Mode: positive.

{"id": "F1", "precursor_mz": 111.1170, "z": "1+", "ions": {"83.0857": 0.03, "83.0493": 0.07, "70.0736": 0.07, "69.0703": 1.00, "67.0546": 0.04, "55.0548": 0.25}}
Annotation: The ion is C8H15+. It comes off at 2.1 min.

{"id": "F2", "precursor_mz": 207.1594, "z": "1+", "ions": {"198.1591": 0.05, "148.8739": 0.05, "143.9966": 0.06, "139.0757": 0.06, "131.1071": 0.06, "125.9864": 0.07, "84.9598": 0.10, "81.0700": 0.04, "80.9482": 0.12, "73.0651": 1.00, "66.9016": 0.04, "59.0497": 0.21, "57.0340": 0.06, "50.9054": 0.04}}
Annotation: Fragments: 131.1071 C7H15O2+, 73.0651 C4H9O+, 59.0497 C3H7O+, 57.0340 C3H5O+. C10H23O4+; most likely C10H22O4 as [M+H]+. No structure assigned. Class: Organooxygen compounds. It comes off at 2.6 min.
Ranked candidates for C10H22O4 [M+H]+: COCC(C)OCC(C)OCC(C)O (48%) | 2-[2-(2-methoxypropoxy)propoxy]propan-1-ol, COC(C)COC(C)COC(C)CO (11%) | 2-[1-(1-methoxypropan-2-yloxy)propan-2-yloxy]propan-1-ol, COCC(C)OCC(C)OC(C)CO (4%) | 1-[1-(2-methoxypropoxy)propan-2-yloxy]propan-2-ol, COC(C)COCC(C)OCC(C)O (4%) | not listed (33%)

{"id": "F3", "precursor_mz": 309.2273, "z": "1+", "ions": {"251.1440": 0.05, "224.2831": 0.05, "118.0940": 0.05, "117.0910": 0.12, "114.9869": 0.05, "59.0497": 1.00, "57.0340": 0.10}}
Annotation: Main product ions: 117.0910 C6H13O2+, 59.0497 C3H7O+, 57.0340 C3H5O+. C15H33O6+; most likely C15H32O6 as [M+H]+. No structure assigned. Class: Organooxygen compounds. It comes off at 2.9 min.
Ranked candidates for C15H32O6 [M+H]+: PPG (5), CC(O)COC(C)COC(C)COC(C)COC(C)CO (28%) | CC(O)COCC(C)OC(C)COCC(C)OC(C)CO (8%) | CC(O)COC(C)COCC(C)OCC(C)OCC(C)O (4%) | OCCCOCCCOCCCOCCCOCCCO (3%) | not listed (57%)

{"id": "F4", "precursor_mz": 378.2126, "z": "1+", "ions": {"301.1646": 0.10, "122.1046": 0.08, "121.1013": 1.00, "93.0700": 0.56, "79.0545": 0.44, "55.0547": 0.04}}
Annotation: C17H32NO8+; most likely C17H28O8 as [M+NH4]+. No structure assigned. Class: Carboxylic acids and derivatives. It comes off at 4.1 min.
Ranked candidates for C17H28O8 [M+NH4]+: 4,6,8-triacetyloxynonan-2-yl acetate, CC(=O)OC(C)CC(CC(CC(C)OC(C)=O)OC(C)=O)OC(C)=O (21%) | [5-acetyloxy-3,3-bis(2-acetyloxyethyl)pentyl] acetate, CC(=O)OCCC(CCOC(C)=O)(CCOC(C)=O)CCOC(C)=O (14%) | [(2R,3R,4R,5S)-3,4,5-triacetyloxynonan-2-yl] acetate, CCCCC(OC(C)=O)C(OC(C)=O)C(OC(C)=O)C(C)OC(C)=O (6%) | not listed (59%)

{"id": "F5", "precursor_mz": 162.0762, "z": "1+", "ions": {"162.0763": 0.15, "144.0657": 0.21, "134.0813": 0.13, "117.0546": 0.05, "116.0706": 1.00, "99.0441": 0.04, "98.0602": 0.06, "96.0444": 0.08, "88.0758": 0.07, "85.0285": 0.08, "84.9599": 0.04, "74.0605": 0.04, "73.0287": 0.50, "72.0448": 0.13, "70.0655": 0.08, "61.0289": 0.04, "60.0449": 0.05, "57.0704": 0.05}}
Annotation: Assigned ions: 144.0657 C6H10NO3+, 116.0706 C5H10NO2+, 73.0287 C3H5O2+, 72.0448 C3H6NO+. Level 3: related to the [M+H]+ ion of 5-aminolevulinic acid, NCC(=O)CCC(=O)O, with +CH2O (+30.0106 Da). (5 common, 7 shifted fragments) Ion C6H12NO4+, neutral C6H11NO4. The link is tentative. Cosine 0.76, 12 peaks. It comes off at 4.3 min.

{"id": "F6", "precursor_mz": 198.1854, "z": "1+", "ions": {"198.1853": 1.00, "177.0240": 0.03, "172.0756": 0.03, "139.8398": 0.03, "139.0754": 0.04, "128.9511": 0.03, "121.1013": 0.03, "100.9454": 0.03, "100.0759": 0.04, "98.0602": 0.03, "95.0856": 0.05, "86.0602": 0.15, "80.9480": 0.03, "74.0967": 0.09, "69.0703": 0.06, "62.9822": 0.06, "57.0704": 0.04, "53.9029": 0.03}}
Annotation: The ion is C12H24NO+. It comes off at 4.6 min.

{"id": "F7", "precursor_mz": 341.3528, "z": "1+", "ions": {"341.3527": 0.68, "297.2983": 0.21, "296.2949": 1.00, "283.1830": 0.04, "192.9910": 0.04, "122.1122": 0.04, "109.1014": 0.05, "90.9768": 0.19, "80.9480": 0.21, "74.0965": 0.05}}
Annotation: C21H45N2O+; most likely C21H44N2O as [M+H]+. No structure assigned. Class: Fatty Acyls. It comes off at 5.0 min.
Ranked candidates for C21H44N2O [M+H]+: N-[3-(dimethylamino)propyl]hexadecanamide, CCCCCCCCCCCCCCCC(=O)NCCCN(C)C (45%) | N-[2-(dimethylamino)ethyl]heptadecanamide, CCCCCCCCCCCCCCCCC(=O)NCCN(C)C (8%) | not listed (47%)

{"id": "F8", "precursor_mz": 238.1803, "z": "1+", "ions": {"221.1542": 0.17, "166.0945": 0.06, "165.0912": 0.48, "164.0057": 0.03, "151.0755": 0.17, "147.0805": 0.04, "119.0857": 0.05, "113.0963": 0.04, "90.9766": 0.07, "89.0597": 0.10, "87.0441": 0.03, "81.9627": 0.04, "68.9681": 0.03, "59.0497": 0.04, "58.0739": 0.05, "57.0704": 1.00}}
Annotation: Peaks explained: 165.0912 C10H13O2+, 57.0704 C4H9+. The ion is C14H24NO2+. It comes off at 5.1 min.

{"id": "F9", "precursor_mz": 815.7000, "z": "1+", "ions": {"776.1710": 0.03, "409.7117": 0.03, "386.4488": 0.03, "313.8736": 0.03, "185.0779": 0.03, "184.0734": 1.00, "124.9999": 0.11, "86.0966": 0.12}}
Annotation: Fragments: 184.0734 C5H15NO4P+, 124.9999 C2H6O4P+, 86.0966 C5H12N+. [M+H]+ of SM 42:1;O2, C47H95N2O6P (rule-based lipid annotation). Only the total of carbons and double bonds is known. It comes off at 5.3 min.

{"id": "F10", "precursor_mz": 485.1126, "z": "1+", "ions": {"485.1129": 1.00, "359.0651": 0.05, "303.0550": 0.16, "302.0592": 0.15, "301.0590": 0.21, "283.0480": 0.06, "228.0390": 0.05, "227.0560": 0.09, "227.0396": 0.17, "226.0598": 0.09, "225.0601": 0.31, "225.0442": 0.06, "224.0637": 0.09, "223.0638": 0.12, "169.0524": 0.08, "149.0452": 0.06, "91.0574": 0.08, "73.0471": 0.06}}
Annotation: The ion is C23H21F3N2NaO3S+. This ion alone may not settle the call. It comes off at 6.2 min.

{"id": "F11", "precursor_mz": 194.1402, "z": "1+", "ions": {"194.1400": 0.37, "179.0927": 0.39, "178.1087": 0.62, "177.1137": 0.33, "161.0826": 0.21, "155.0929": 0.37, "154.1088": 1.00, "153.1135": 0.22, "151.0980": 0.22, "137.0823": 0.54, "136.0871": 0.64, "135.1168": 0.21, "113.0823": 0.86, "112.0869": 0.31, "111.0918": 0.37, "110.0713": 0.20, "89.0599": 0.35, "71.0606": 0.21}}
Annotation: Fragments: 178.1087 C8H12N5+, 154.1088 C6H12N5+, 136.0871 C7H10N3+, 113.0823 C4H9N4+. Tentative composition C9H16N5+. It comes off at 7.7 min.

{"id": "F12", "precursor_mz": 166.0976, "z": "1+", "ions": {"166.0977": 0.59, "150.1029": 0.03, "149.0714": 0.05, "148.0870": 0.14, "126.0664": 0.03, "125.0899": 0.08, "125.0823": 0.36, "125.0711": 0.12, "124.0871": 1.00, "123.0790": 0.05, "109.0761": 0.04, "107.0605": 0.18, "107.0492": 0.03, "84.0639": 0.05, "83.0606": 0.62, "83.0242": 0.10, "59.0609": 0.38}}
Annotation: Main product ions: 148.0870 C8H10N3+, 125.0711 C6H9N2O+, 124.0871 C6H10N3+, 107.0605 C6H7N2+, 83.0606 C4H7N2+, 59.0609 C2H7N2+. C8H12N3O+; most likely C8H11N3O as [M+H]+. No structure assigned. It comes off at 8.1 min.
Ranked candidates for C8H11N3O [M+H]+: N-(2,5-dimethylpyrimidin-4-yl)acetamide, CC(=O)Nc1nc(C)ncc1C (in silico) (9%) | CC(=O)Nc1cnc(C)nc1C (in silico) (4%) | CC(=O)Nc1nc(C)cnc1C (in silico) (4%) | not listed (83%)

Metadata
Instrument: Q Exactive
Method: solvent blank
Run type: blank
MassIVE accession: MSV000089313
